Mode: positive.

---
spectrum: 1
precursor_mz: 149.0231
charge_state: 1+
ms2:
  - [65.039, 484, "C5H5+ (loss of C3O3)"]
  - [92.021, 208]
  - [93.034, 264, "C6H5O+ (loss of C2O2)"]
  - [93.070, 345]
  - [103.054, 76]
  - [105.070, 159]
  - [107.050, 256]
  - [107.086, 134]
  - [111.044, 184]
  - [121.028, 3625, "C7H5O2+ (loss of CO)"]
  - [121.039, 745]
  - [121.065, 1472]
  - [149.023, 10000, "C8H5O3+ (precursor)"]
ID: Ion formula C8H5O3+; adduct and structure open. Retention 3.1 min.

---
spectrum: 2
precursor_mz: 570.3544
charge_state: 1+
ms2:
  - [60.081, 405, "C3H10N+"]
  - [86.097, 2007, "C5H12N+"]
  - [104.107, 486, "C5H14NO+"]
  - [125.000, 981, "C2H6O4P+"]
  - [184.073, 10000, "C5H15NO4P+"]
  - [185.076, 237]
  - [570.354, 1021, "C30H53NO7P+ (precursor)"]
ID: LPC 22:5, C30H52NO7P, [M+H]+; lysophosphatidylcholine by its class-specific fragments. Retention 3.1 min.

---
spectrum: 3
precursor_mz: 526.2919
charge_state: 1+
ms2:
  - [62.061, 6436, "C2H8NO+"]
  - [67.055, 2661, "C5H7+"]
  - [79.055, 2805, "C6H7+"]
  - [81.070, 2375, "C6H9+"]
  - [86.097, 1091]
  - [91.055, 3142, "C7H7+"]
  - [93.070, 2827, "C7H9+"]
  - [95.086, 1539, "C7H11+"]
  - [98.984, 1488, "H4O4P+"]
  - [105.070, 1556, "C8H9+"]
  - [107.086, 1290, "C8H11+"]
  - [117.070, 1493, "C9H9+"]
  - [119.085, 1919, "C9H11+"]
  - [131.085, 1254, "C10H11+"]
  - [133.101, 908, "C10H13+"]
  - [143.086, 755, "C11H11+"]
  - [145.101, 1127, "C11H13+"]
  - [354.278, 1151]
  - [385.273, 10000]
  - [386.276, 1070]
  - [508.281, 3530]
  - [526.285, 4294]
ID: Fragments are those of a lysophosphatidylethanolamine. Mass fits LPE 22:6, C27H44NO7P, as [M+H]+. Retention 3.2 min.

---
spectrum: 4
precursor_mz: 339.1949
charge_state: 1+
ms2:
  - [57.071, 456, "C4H9+"]
  - [73.065, 432, "C4H9O+"]
  - [83.086, 437, "C6H11+"]
  - [95.086, 466, "C7H11+"]
  - [107.049, 561, "C7H7O+"]
  - [109.101, 484, "C8H13+"]
  - [121.028, 3889, "C7H5O2+"]
  - [121.065, 690, "C8H9O+"]
  - [123.117, 258]
  - [135.080, 604, "C9H11O+"]
  - [149.060, 10000, "C9H9O2+ (loss of C13H18O)"]
  - [149.096, 723, "C10H13O+ (loss of C12H14O2)"]
  - [161.096, 1226, "C11H13O+ (loss of C11H14O2)"]
  - [183.080, 517, "C13H11O+ (loss of C9H16O2)"]
  - [189.127, 1451]
  - [211.075, 609]
  - [217.122, 540]
  - [239.106, 662]
  - [267.137, 2008]
  - [321.184, 602]
  - [321.278, 490]
  - [339.195, 5098, "C22H27O3+ (precursor)"]
ID: Ion formula C22H27O3+; adduct and structure open. Retention 3.2 min.

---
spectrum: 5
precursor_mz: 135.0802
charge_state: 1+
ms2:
  - [79.055, 362]
  - [91.055, 508, "C7H7+ (loss of C2H4O)"]
  - [92.023, 370]
  - [92.932, 210]
  - [94.065, 217]
  - [107.049, 10000, "C7H7O+ (loss of C2H4)"]
  - [107.086, 919, "C8H11+ (loss of CO)"]
  - [108.053, 378]
  - [116.968, 882]
  - [121.088, 331]
  - [135.080, 1243, "C9H11O+ (precursor)"]
ID: Ion formula C9H11O+; adduct and structure open. Retention 3.2 min.

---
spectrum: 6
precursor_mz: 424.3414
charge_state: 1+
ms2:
  - [55.055, 245]
  - [60.081, 1268, "C3H10N+"]
  - [69.071, 828, "C5H9+"]
  - [81.070, 348]
  - [83.086, 504, "C6H11+"]
  - [85.029, 10000, "C4H5O2+"]
  - [95.086, 349]
  - [97.101, 303]
  - [109.101, 226]
  - [144.102, 410, "C7H14NO2+"]
  - [424.341, 7358, "C25H46NO4+ (precursor)"]
ID: Ion formula C25H46NO4+; adduct and structure open. Retention 3.3 min.

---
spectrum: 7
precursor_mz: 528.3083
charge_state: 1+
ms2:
  - [57.071, 765, "C4H9+"]
  - [67.055, 1676, "C5H7+"]
  - [71.086, 822, "C5H11+"]
  - [79.055, 1055, "C6H7+"]
  - [81.070, 1689, "C6H9+"]
  - [91.055, 1648, "C7H7+"]
  - [93.070, 1611, "C7H9+"]
  - [95.086, 1203, "C7H11+"]
  - [104.107, 703]
  - [105.070, 1265, "C8H9+"]
  - [107.086, 973, "C8H11+"]
  - [109.101, 551, "C8H13+"]
  - [119.085, 710, "C9H11+"]
  - [121.101, 790, "C9H13+"]
  - [131.086, 604, "C10H11+"]
  - [135.080, 1125, "C9H11O+"]
  - [149.096, 667, "C10H13O+"]
  - [191.143, 3643, "C13H19O+"]
  - [192.146, 839]
  - [311.258, 543, "C19H35O3+"]
  - [387.289, 10000]
  - [388.293, 825]
ID: Lipid: LPE 22:5 (C27H46NO7P, [M+H]+). Retention 3.3 min.

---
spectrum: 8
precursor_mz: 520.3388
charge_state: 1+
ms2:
  - [60.081, 770, "C3H10N+"]
  - [86.097, 2861, "C5H12N+"]
  - [104.107, 8213, "C5H14NO+"]
  - [125.000, 1281, "C2H6O4P+"]
  - [184.073, 10000, "C5H15NO4P+"]
  - [502.329, 585]
  - [520.339, 4189, "C26H51NO7P+ (precursor)"]
ID: Level 3: LPC 18:2 | C26H50NO7P | [M+H]+. Retention 3.3 min.

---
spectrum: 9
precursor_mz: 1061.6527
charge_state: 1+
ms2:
  - [81.070, 222]
  - [86.097, 1685, "C5H12N+"]
  - [104.107, 10000, "C5H14NO+"]
  - [146.981, 1863]
  - [337.273, 490, "C19H38NaO3+"]
  - [483.247, 6523]
  - [484.250, 673]
  - [542.321, 4922]
  - [543.324, 587]
  - [1061.652, 3572, "C52H100N2NaO14P2+ (precursor)"]
ID: Ion formula C52H100N2NaO14P2+; adduct and structure open. Retention 3.3 min.

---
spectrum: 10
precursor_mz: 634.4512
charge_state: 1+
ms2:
  - [57.071, 1475, "C4H9+ from *CCCC"]
  - [71.086, 3979, "C5H11+ from *CCCCC"]
  - [85.102, 2336, "C6H13+ from *CCCCCC"]
  - [87.045, 1552, "C4H7O2+"]
  - [89.060, 10000, "C4H9O2+ from *CCOCCO"]
  - [93.070, 431, "C7H9+"]
  - [121.065, 1992, "C8H9O+"]
  - [131.070, 541, "C6H11O3+"]
  - [133.086, 5039, "C6H13O3+ from *CCOCCOCCO"]
  - [135.080, 469, "C9H11O+"]
  - [147.080, 890, "C10H11O+"]
  - [165.091, 1039, "C10H13O2+"]
  - [177.112, 1185, "C8H17O4+ from *CCOCCOCCOCCO"]
  - [209.117, 489, "C12H17O3+"]
  - [221.138, 414, "C10H21O5+ from *CCOCCOCCOCCOCCO"]
  - [247.205, 2236]
  - [291.231, 2361]
  - [335.258, 547, "C21H35O3+ from *CCOCCOCCOc1ccc(CCCCCCCCC)cc1"]
  - [491.287, 463, "C24H43O10+ from *c1ccc(OCCOCCOCCOCCOCCOCCOCCOCCOCCO)cc1"]
  - [617.425, 3601]
  - [618.430, 559]
  - [634.451, 5859, "C33H64NO10+ (precursor)"]
ID: [M+NH4]+, C33H60O10, CCCCCCCCCc1ccc(OCCOCCOCCOCCOCCOCCOCCOCCOCCO)cc1, Nonoxynol-9 [level 2]. Retention 3.3 min.

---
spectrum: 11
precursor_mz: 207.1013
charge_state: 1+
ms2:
  - [57.034, 875, "C3H5O+ (loss of C9H10O2)"]
  - [84.960, 873]
  - [91.055, 211]
  - [105.070, 487, "C8H9+ (loss of C4H6O3)"]
  - [107.086, 3435, "C8H11+ (loss of C4H4O3)"]
  - [133.065, 10000, "C9H9O+ (loss of C3H6O2)"]
  - [134.068, 229]
  - [151.075, 1302, "C9H11O2+ (loss of C3H4O)"]
  - [207.101, 4939, "C12H15O3+ (precursor)"]
ID: Ion formula C12H15O3+; adduct and structure open. Retention 3.4 min.

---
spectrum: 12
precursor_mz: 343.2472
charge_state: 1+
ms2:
  - [55.019, 2094, "C3H3O+"]
  - [67.055, 652, "C5H7+"]
  - [69.070, 1268, "C5H9+"]
  - [71.086, 671, "C5H11+"]
  - [81.070, 2499, "C6H9+"]
  - [83.049, 1261, "C5H7O+"]
  - [83.086, 1102, "C6H11+"]
  - [89.060, 1121]
  - [91.054, 640, "C7H7+"]
  - [93.070, 2067, "C7H9+"]
  - [95.049, 1091, "C6H7O+"]
  - [95.086, 1512, "C7H11+"]
  - [109.065, 1477, "C7H9O+"]
  - [109.101, 594, "C8H13+"]
  - [137.060, 2084, "C8H9O2+"]
  - [143.070, 4280, "C7H11O3+"]
  - [169.086, 10000, "C9H13O3+ (loss of C10H22O2)"]
  - [247.204, 1046]
  - [275.200, 1135, "C18H27O2+ (loss of CH8O3)"]
  - [293.210, 1604]
  - [307.225, 2690]
  - [325.236, 4207]
ID: Ion C19H35O5+, likely [M+H]+ of C19H34O5; structure open. Retention 3.4 min.

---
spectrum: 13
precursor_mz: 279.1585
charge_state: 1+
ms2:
  - [57.071, 1111, "C4H9+"]
  - [71.086, 273]
  - [95.086, 359]
  - [134.060, 480]
  - [149.023, 10000, "C8H5O3+ (loss of C8H18O)"]
  - [166.086, 1281]
  - [167.033, 359]
  - [190.122, 830]
  - [219.057, 414]
  - [222.149, 1379]
  - [223.152, 392]
  - [246.185, 1416]
  - [247.188, 553]
ID: Ion C16H23O4+, likely [M+H]+ of C16H22O4; structure open. Retention 3.4 min.
Possible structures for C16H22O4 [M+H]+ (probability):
  21% Dibutyl phthalate, CCCCOC(=O)c1ccccc1C(=O)OCCCC
  12% MEHP, CCCCC(CC)COC(=O)c1ccccc1C(=O)O
  7% Diisobutyl phthalate, CC(C)COC(=O)c1ccccc1C(=O)OCC(C)C
  6% Octyl hydrogen phthalate, CCCCCCCCOC(=O)c1ccccc1C(=O)O
  3% 2-octan-2-yloxycarbonylbenzoic acid, CCCCCCC(C)OC(=O)c1ccccc1C(=O)O
  51% not listed

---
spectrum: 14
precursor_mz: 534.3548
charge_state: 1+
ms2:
  - [60.082, 675, "C3H10N+"]
  - [67.055, 276]
  - [81.070, 283]
  - [86.097, 3430, "C5H12N+"]
  - [95.086, 216]
  - [104.107, 3518, "C5H14NO+"]
  - [139.015, 2673, "C3H8O4P+"]
  - [198.089, 10000, "C6H17NO4P+"]
  - [199.092, 233]
  - [337.272, 350]
  - [534.355, 5449, "C27H53NO7P+ (precursor)"]
ID: Ion C27H53NO7P+, likely [M]+ of C27H53NO7P; structure open. Retention 3.5 min.
Possible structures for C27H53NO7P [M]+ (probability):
  16% CCCCCC=CCC=CCCCCCCCC(=O)OCC(O)COP(=O)(OC)OCC[N+](C)(C)C (in silico)
  4% CCCCCC=CCC=CCCCCCCCC(=O)OC(CO)COP(=O)(OC)OCC[N+](C)(C)C (in silico)
  80% not listed

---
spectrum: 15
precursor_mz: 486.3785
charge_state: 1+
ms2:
  - [57.071, 795, "C4H9+"]
  - [59.061, 594]
  - [71.086, 2754, "C5H11+"]
  - [72.089, 408]
  - [80.948, 488]
  - [85.102, 1517, "C6H13+"]
  - [87.045, 540, "C4H7O2+"]
  - [89.060, 8193]
  - [92.023, 770]
  - [95.086, 488, "C7H11+"]
  - [119.086, 562, "C9H11+"]
  - [121.065, 4131, "C8H9O+"]
  - [133.086, 3528]
  - [147.081, 467, "C10H11O+"]
  - [165.091, 1859, "C10H13O2+"]
  - [177.113, 638]
  - [209.118, 485, "C12H17O3+"]
  - [247.205, 638]
  - [315.178, 916]
  - [359.206, 2136]
  - [441.319, 1763]
  - [486.379, 10000, "C27H52NO6+ (precursor)"]
ID: Ion C27H52NO6+, likely [M+NH4]+ of C27H48O6; structure open. Retention 3.5 min.

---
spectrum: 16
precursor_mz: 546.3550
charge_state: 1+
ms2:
  - [60.081, 385]
  - [71.086, 409, "C5H11+"]
  - [85.102, 227]
  - [86.097, 1753, "C5H12N+"]
  - [89.060, 1102]
  - [104.107, 1805, "C5H14NO+"]
  - [121.065, 452, "C8H9O+"]
  - [125.000, 950, "C2H6O4P+"]
  - [127.072, 484]
  - [133.086, 535]
  - [165.091, 250]
  - [184.073, 10000, "C5H15NO4P+"]
  - [185.076, 229]
  - [195.036, 212]
  - [247.205, 253]
  - [291.231, 246]
  - [351.322, 457]
  - [403.233, 283]
  - [529.373, 782]
  - [546.347, 1505]
ID: LPC 20:3, C28H52NO7P, [M+H]+; lysophosphatidylcholine by its class-specific fragments. Retention 3.5 min.

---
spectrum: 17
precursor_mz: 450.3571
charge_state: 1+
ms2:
  - [50.040, 405]
  - [57.070, 225]
  - [59.061, 925]
  - [60.082, 2805, "C3H10N+"]
  - [67.055, 1696, "C5H7+"]
  - [69.070, 558, "C5H9+"]
  - [71.086, 204]
  - [81.070, 2263, "C6H9+"]
  - [83.086, 202]
  - [85.029, 9487, "C4H5O2+"]
  - [92.020, 202]
  - [93.070, 416, "C7H9+"]
  - [95.086, 2122, "C7H11+"]
  - [109.101, 1091, "C8H13+"]
  - [123.117, 417, "C9H15+"]
  - [144.102, 437, "C7H14NO2+"]
  - [256.299, 1455]
  - [321.029, 694]
  - [377.091, 1203]
  - [433.154, 519]
  - [450.357, 10000, "C27H48NO4+ (precursor)"]
ID: Ion formula C27H48NO4+; adduct and structure open. Likely class: Fatty Acyls. Retention 3.5 min.

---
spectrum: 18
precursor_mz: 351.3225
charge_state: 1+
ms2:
  - [60.045, 473]
  - [85.051, 207]
  - [90.055, 514]
  - [95.086, 213]
  - [127.073, 10000]
  - [239.197, 3130, "C11H23N6+ (loss of C8H16)"]
  - [324.150, 731]
  - [334.251, 672]
  - [351.322, 7954, "C19H39N6+ (precursor)"]
ID: Ion C19H39N6+, likely [M+H]+ of C19H38N6; structure open. Likely class: Triazines. Retention 3.5 min.
Possible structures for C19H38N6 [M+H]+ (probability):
  18% CC(C)(C)CC(C)(C)Nc1nc(N)nc(NC(C)(C)CC(C)(C)C)n1 (in silico)
  3% CCC(C)(C)C(C)(C)N(c1nc(N)nc(N)n1)C(C)(C)C(C)(C)CC
  79% not listed

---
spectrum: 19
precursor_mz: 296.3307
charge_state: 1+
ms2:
  - [55.055, 307, "C4H7+"]
  - [57.071, 528, "C4H9+"]
  - [69.070, 938, "C5H9+"]
  - [71.086, 503, "C5H11+"]
  - [81.070, 119, "C6H9+"]
  - [83.086, 1273, "C6H11+"]
  - [85.102, 298, "C6H13+"]
  - [95.086, 84, "C7H11+"]
  - [97.101, 1284, "C7H13+ (loss of C13H29N)"]
  - [109.101, 97, "C8H13+ (loss of C12H29N)"]
  - [111.117, 548, "C8H15+ (loss of C12H27N)"]
  - [125.132, 116, "C9H17+ (loss of C11H25N)"]
  - [183.138, 81]
  - [296.331, 10000, "C20H42N+ (precursor)"]
ID: Ion formula C20H42N+; adduct and structure open. Retention 3.5 min.

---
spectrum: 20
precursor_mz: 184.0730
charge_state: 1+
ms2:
  - [60.081, 976, "C3H10N+ (loss of C2H5O4P)"]
  - [71.073, 246]
  - [86.097, 5098, "C5H12N+ (loss of H3PO4)"]
  - [98.984, 382, "H4O4P+ (loss of C5H11N)"]
  - [104.107, 141]
  - [125.000, 4458, "C2H6O4P+ (loss of C3H9N)"]
  - [184.073, 10000, "C5H15NO4P+ (precursor)"]
ID: Ion formula C5H15NO4P+; adduct and structure open. Retention 3.6 min.

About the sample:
Species: Homo sapiens
Mass spectrometer: Q-Exactive MS
Study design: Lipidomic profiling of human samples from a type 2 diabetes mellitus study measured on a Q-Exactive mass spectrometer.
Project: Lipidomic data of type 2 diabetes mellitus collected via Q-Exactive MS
Tags: metabolomics
